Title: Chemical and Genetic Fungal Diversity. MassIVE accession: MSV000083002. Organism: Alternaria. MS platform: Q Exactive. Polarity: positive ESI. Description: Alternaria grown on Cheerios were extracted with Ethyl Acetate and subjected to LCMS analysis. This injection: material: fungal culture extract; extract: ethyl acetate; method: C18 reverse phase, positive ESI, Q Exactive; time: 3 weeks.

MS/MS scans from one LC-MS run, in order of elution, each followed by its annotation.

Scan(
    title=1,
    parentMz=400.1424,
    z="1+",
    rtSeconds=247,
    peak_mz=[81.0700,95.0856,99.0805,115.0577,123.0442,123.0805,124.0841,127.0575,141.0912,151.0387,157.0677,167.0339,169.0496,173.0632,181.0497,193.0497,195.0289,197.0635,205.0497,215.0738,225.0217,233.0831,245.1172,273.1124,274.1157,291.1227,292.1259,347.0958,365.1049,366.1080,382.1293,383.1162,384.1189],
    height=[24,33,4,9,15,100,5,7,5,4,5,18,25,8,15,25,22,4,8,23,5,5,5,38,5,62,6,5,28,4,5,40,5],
    label=["C6H9+","C7H11+","C6H11O+","C6H11S+","C7H7O2+","C8H11O+","","C7H11S+","C8H13O2+","C8H7O3+","C8H13OS+","C8H7O4+","C8H9O4+","C8H13O2S+","C9H9O4+","C10H9O4+","C9H7O5+","C10H13O2S+","C11H9O4+ (loss of C7H17NO3S)","C10H15O3S+ (loss of C8H11NO4)","C10H9O4S+ (loss of C8H17NO3)","","C15H17O3+ (loss of C3H9NO4S)","C16H17O4+ (loss of C2H9NO3S)","","C16H19O5+ (loss of C2H7NO2S)","","C18H19O5S+ (loss of 2 H2O + NH3)","C18H21O6S+ (loss of H2O + NH3)","","","C18H23O7S+ (loss of NH3)",""]
)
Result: Likely formula C18H22O7S ([M+NH4]+, ion C18H26NO7S+). Estimated probability 1.00.
Possible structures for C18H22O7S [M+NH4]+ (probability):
- CC1CCCC(SCC(=O)O)CC(=O)c2c(O)cc(O)cc2CC(=O)O1 (in silico) 0.16
- not listed 0.84

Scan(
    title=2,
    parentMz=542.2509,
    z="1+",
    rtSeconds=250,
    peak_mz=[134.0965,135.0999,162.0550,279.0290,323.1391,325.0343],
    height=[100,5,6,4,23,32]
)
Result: Unassigned.

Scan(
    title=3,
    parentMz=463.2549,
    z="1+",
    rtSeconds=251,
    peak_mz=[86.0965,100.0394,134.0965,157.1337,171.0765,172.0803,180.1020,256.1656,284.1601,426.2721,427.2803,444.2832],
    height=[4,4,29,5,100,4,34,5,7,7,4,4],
    label=["C5H12N+","C4H6NO2+","C9H12N+","C8H17N2O+","C7H11N2O3+","","C10H14NO2+","C12H22N3O3+","C13H22N3O4+ (loss of C10H13NO2)","","",""]
)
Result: Likely formula C23H34N4O6 ([M+H]+, ion C23H35N4O6+). Estimated probability 0.96.

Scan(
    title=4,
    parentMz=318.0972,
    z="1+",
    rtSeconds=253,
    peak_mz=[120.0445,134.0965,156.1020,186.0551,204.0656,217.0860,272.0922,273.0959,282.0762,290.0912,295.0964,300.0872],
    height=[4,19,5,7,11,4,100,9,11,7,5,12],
    label=["C7H6NO+ (loss of C9H10O5)","C9H12N+ (loss of C7H4O6)","","C11H8NO2+ (loss of C5H8O4)","C11H10NO3+ (loss of C5H6O3)","C13H13O3+ (loss of C3H3NO3)","C15H14NO4+ (loss of CH2O2)","","C16H12NO4+ (loss of 2 H2O)","","","C16H14NO5+ (loss of H2O)"]
)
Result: Likely formula C16H15NO6 ([M+H]+, ion C16H16NO6+). Estimated probability 0.91.

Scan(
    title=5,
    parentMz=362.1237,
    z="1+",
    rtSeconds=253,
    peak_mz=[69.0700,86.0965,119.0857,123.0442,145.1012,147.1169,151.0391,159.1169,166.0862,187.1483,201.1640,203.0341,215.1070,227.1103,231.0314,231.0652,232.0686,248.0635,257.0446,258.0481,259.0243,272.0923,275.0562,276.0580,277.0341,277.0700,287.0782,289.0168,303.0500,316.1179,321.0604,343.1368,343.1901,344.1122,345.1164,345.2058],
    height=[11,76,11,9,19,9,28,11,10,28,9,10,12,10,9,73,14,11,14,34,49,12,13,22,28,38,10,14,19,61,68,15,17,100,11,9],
    label=["C5H9+","C5H12N+","C9H11+","C7H7O2+","C11H13+","C11H15+","C8H7O3+","C12H15+","C9H12NO2+ (loss of C9H8O5)","","","C11H7O4+ (loss of C7H13NO3)","C14H15O2+ (loss of C4H5NO5)","","","C13H11O4+ (loss of C5H9NO3)","","","C14H9O5+ (loss of C4H11NO2)","","C13H7O6+ (loss of C5H13NO)","C15H14NO4+ (loss of C3H6O3)","","","C13H9O7+ (loss of C5H11N)","C14H13O6+ (loss of C4H7NO)","","","C15H11O7+ (loss of C3H9N)","C17H18NO5+ (loss of CH2O2)","","","","C18H18NO6+ (loss of H2O)","",""]
)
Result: Likely formula C18H19NO7 ([M+H]+, ion C18H20NO7+). Estimated probability 0.90.

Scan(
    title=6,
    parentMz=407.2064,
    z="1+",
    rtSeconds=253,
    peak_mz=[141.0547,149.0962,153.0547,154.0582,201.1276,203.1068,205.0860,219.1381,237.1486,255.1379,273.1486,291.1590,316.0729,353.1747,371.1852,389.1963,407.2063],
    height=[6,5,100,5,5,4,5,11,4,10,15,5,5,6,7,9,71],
    label=["C7H9O3+","C10H13O+","C8H9O3+","","C14H17O+","C13H15O2+","C12H13O3+","C14H19O2+ (loss of C8H12O5)","C14H21O3+ (loss of C8H10O4)","C17H19O2+ (loss of C5H12O5)","C17H21O3+ (loss of C5H10O4)","C17H23O4+ (loss of C5H8O3)","","C22H25O4+ (loss of 3 H2O)","C22H27O5+ (loss of 2 H2O)","C22H29O6+ (loss of H2O)","C22H31O7+ precursor"]
)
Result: Likely formula C22H30O7 ([M+H]+, ion C22H31O7+). Estimated probability 0.95.

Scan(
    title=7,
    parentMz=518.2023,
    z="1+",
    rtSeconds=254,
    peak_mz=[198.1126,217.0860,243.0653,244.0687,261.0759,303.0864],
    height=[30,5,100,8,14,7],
    label=["C10H16NO3+","C13H13O3+","C14H11O4+","","C14H13O5+","C16H15O6+"]
)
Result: The ion is best explained as C26H32NO10+.

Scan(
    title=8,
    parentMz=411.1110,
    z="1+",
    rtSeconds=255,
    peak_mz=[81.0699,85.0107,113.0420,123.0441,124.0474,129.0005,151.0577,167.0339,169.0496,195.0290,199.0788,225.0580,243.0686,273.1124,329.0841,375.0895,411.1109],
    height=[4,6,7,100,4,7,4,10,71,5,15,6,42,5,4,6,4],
    label=["C6H9+","C4H5S+","C6H9S+","C7H7O2+","","C5H5O2S+","C9H11S+","C8H7O4+","C8H9O4+","C9H7O5+","C10H15O2S+","C11H13O3S+ (loss of C8H10O5)","C11H15O4S+ (loss of C8H8O4)","C16H17O4+ (loss of C3H6O4S)","C18H17O4S+ (loss of CH6O4)","C19H19O6S+ (loss of 2 H2O)","C19H23O8S+ precursor"]
)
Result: Ion formula C19H23O8S+; adduct and structure open. Estimated probability 0.98.

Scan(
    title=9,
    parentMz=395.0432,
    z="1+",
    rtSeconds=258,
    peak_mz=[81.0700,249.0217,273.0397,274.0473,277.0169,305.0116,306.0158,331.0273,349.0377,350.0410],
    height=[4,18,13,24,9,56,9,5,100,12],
    label=["C6H9+","C12H9O4S+ (loss of C5H6O5)","C14H9O6+ (loss of C3H6O3S)","C14H10O6+•","C13H9O5S+ (loss of C4H6O4)","C14H9O6S+ (loss of C3H6O3)","","C16H11O6S+ (loss of CH2O2 + H2O)","C16H13O7S+ (loss of CH2O2)",""]
)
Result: C17H15O9S+ fits the precursor and fragments; [M+H]+ of C17H14O9S. Structure not assigned.

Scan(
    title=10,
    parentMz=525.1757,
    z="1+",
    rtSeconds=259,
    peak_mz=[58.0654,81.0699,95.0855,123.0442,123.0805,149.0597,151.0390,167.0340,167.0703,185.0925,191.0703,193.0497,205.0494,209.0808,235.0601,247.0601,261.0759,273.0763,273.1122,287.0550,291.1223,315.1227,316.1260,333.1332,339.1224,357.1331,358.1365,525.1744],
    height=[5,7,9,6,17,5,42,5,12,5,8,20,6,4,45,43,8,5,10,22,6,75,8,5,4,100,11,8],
    label=["","C6H9+","C7H11+","C7H7O2+","C8H11O+","C9H9O2+","C8H7O3+","C8H7O4+","C9H11O3+","","C11H11O3+","C10H9O4+","C11H9O4+","C11H13O4+","C12H11O5+","C13H11O5+","C14H13O5+","C15H13O5+","C16H17O4+","C15H11O6+","C16H19O5+","C18H19O5+","","C18H21O6+ (loss of C10H8O4)","C20H19O5+ (loss of C8H10O5)","C20H21O6+ (loss of C8H8O4)","","C28H29O10+ precursor"]
)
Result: Ion formula C28H29O10+; adduct and structure open. Estimated probability 0.93.

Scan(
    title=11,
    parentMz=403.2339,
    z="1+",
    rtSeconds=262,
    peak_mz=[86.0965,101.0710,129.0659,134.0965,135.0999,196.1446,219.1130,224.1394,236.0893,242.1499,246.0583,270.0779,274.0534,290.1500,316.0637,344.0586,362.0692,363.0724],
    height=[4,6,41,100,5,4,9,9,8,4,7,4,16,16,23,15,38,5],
    label=["C5H12N+","C4H9N2O+","C5H9N2O2+","C9H12N+","","C10H18N3O+","C12H15N2O2+ (loss of C9H16N2O2)","C11H18N3O2+ (loss of C10H13NO2)","","C11H20N3O3+ (loss of C10H11NO)","","","","C15H20N3O3+ (loss of C6H11NO)","","","",""]
)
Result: Likely formula C21H30N4O4 ([M+H]+, ion C21H31N4O4+). Estimated probability 0.97.

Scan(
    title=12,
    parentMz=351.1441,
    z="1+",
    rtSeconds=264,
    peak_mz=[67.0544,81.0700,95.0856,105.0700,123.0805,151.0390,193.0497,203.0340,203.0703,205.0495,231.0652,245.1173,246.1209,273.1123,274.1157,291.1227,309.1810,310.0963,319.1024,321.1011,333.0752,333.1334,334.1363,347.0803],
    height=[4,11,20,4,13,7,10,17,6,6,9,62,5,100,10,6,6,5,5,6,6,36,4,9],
    label=["C5H7+","C6H9+","C7H11+","C8H9+","C8H11O+","C8H7O3+","C10H9O4+ (loss of C8H14O3)","C11H7O4+ (loss of C7H16O3)","C12H11O3+ (loss of C6H12O4)","C11H9O4+ (loss of C7H14O3)","C13H11O4+ (loss of C5H12O3)","C15H17O3+ (loss of C3H6O4)","","C16H17O4+ (loss of C2H6O3)","","C16H19O5+ (loss of C2H4O2)","","","","","","C18H21O6+ (loss of H2O)","",""]
)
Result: Likely formula C18H22O7 ([M+H]+, ion C18H23O7+). Estimated probability 0.98.

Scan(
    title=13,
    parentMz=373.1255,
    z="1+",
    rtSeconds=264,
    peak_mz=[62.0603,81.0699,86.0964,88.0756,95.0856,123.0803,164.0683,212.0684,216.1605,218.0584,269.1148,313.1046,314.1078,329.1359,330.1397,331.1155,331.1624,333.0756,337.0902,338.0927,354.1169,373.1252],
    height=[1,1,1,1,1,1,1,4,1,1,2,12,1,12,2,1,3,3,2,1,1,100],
    label=["","C6H9+","","","C7H11+","C8H11O+","","C10H12O5+•","","","C15H18NaO3+ (loss of C3H4O4)","C16H18NaO5+ (loss of C2H4O2)","","C17H22NaO5+ (loss of CO2)","","C16H20NaO6+ (loss of C2H2O)","","","","","","C18H22NaO7+ precursor"]
)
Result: Likely formula C18H22O7 ([M+Na]+, ion C18H22NaO7+). Estimated probability 0.93.

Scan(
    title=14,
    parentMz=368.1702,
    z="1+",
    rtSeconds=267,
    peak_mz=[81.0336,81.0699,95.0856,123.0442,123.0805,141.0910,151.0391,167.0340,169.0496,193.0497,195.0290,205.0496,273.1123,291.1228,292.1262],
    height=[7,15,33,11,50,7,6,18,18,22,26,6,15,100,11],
    label=["C5H5O+","C6H9+","C7H11+","C7H7O2+","C8H11O+","C8H13O2+","C8H7O3+","C8H7O4+","C8H9O4+ (loss of C10H17NO3)","C10H9O4+ (loss of C8H17NO3)","C9H7O5+ (loss of C9H19NO2)","C11H9O4+ (loss of C7H17NO3)","C16H17O4+ (loss of C2H9NO3)","C16H19O5+ (loss of C2H7NO2)",""]
)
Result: Likely formula C18H22O7 ([M+NH4]+, ion C18H26NO7+). Estimated probability 1.00.
Possible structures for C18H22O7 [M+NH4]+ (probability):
- CC(=O)OC1CCCC(C)OC(=O)Cc2cc(O)cc(O)c2C(=O)C1 (in silico) 0.15
- Alterchromanone A, CC(=O)OC(C)CCCC1CC(=O)c2c(CC(=O)O)cc(O)cc2O1 0.06
- not listed 0.79

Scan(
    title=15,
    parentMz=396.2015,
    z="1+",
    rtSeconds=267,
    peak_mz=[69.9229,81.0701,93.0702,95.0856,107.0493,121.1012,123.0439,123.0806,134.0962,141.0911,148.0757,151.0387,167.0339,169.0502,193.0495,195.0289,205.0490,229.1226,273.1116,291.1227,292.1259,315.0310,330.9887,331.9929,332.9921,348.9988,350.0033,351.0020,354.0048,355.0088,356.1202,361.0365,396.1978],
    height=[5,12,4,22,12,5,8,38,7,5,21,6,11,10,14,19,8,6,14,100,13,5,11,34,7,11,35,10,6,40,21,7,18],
    label=["","C6H9+","C7H9+","C7H11+","C7H7O+","","C7H7O2+","C8H11O+","","C8H13O2+","","C8H7O3+","C8H7O4+","C8H9O4+","C10H9O4+","C9H7O5+","C11H9O4+ (loss of C9H21NO3)","C15H17O2+ (loss of C5H13NO5)","","C16H19O5+ (loss of C4H11NO2)","","","","","","","","","","","","","C20H30NO7+ precursor"]
)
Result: Ion formula C20H30NO7+; adduct and structure open. Estimated probability 1.00.

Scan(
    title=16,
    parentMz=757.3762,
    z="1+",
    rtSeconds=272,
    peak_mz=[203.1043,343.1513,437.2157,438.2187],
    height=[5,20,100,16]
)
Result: No confident match or formula.

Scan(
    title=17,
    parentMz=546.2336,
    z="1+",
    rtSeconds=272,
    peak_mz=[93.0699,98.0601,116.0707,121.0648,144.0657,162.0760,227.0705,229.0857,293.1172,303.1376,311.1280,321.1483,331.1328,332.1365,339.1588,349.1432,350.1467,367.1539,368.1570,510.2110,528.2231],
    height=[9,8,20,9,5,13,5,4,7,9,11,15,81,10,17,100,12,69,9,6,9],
    label=["C7H9+","C5H8NO+","C5H10NO2+","C8H9O+","C6H10NO3+","C6H12NO4+","C14H11O3+","C14H13O3+","C19H17O3+","C21H19O2+","C19H19O4+","C21H21O3+","","","C21H23O4+","C22H21O4+ (loss of C6H15NO6)","","C22H23O5+ (loss of C6H13NO5)","","C28H32NO8+ (loss of 2 H2O)","C28H34NO9+ (loss of H2O)"]
)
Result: Ion formula C28H36NO10+; adduct and structure open. Estimated probability 0.93.

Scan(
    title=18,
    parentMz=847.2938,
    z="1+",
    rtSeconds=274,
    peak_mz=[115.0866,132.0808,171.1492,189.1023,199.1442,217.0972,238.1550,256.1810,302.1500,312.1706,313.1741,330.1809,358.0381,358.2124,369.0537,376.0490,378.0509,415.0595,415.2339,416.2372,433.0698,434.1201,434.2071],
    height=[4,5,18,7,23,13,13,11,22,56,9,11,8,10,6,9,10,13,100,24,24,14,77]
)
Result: No annotation.
